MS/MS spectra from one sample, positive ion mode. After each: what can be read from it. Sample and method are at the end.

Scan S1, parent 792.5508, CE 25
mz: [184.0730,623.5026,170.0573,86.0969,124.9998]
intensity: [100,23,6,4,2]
ion: [null,null,null,"C5H12N+",null]
Assignment: Ion formula C43H80NNaO8P+; adduct and structure open. Class: Glycerophospholipids. This ion alone may not settle the call. Retention time: 8.5 min.

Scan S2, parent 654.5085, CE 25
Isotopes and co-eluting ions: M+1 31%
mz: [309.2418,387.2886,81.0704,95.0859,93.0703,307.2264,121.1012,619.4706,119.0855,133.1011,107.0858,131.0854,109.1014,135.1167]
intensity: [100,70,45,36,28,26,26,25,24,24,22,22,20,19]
ion: ["C19H33O3+","C25H39O3+","C6H9+","C7H11+","C7H9+","C19H31O3+","C9H13+","C41H63O4+ (H2O + NH3 lost)","C9H11+","C10H13+","C8H11+","C10H11+","C8H13+","C10H15+"]
Assignment: Level 3: DG 38:8 | C41H64O5 | [M+NH4]+. Retention time: 8.5 min.

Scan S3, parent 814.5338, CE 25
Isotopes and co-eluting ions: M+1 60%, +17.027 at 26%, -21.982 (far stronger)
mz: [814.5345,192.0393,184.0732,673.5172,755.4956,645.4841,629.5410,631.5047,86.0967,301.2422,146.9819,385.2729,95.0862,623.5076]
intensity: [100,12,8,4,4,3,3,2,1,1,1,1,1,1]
ion: ["C45H78NNaO8P+ precursor","C4H12NNaO4P+",null,"C43H70NaO4+",null,null,null,null,"C5H12N+",null,"C2H5NaO4P+",null,"C7H11+",null]
Assignment: Ion formula C45H78NNaO8P+; adduct and structure open. Retention time: 8.5 min.

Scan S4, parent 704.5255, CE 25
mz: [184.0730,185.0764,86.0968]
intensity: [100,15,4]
ion: ["C5H15NO4P+",null,null]
Assignment: Ion C38H75NO8P+, likely [M+H]+ of C38H74NO8P; structure open. Retention time: 8.5 min.

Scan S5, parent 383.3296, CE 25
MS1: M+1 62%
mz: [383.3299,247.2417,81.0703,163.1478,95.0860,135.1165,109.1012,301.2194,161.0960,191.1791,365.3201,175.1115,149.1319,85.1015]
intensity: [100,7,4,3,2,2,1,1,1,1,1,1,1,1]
ion: ["C27H43O+ precursor","C18H31+","C6H9+","C12H19+","C7H11+","C10H15+","C8H13+",null,"C11H13O+","C14H23+",null,"C12H15O+","C11H17+",null]
Assignment: [M+H]+ of C27H42O. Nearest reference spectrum Cholest-4,6-Dien-3-One, CC(C)CCCC(C)C1CCC2C3C=CC4=CC(=O)CCC4(C)C3CCC12C; the fit is partial, so an isomer is as likely. The isomer CC(C)CCCC(C)C1CCC2C3=CC=C4CC(=O)CCC4(C)C3CCC21C fits about as well. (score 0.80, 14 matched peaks). Retention time: 8.5 min.

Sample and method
Sample origin: Mus musculus
Mass spectrometer: Thermo Q Exactive Plus Orbitrap
Sample metadata: genotype: wild type; material: liver; method: positive mode, reversed phase C18; treatment: 24 h fasting, no NAC; chromatography: Reversed phase; ACQUITY UPLC CSH C18 (100 x 2.1mm,1.7um)
Project: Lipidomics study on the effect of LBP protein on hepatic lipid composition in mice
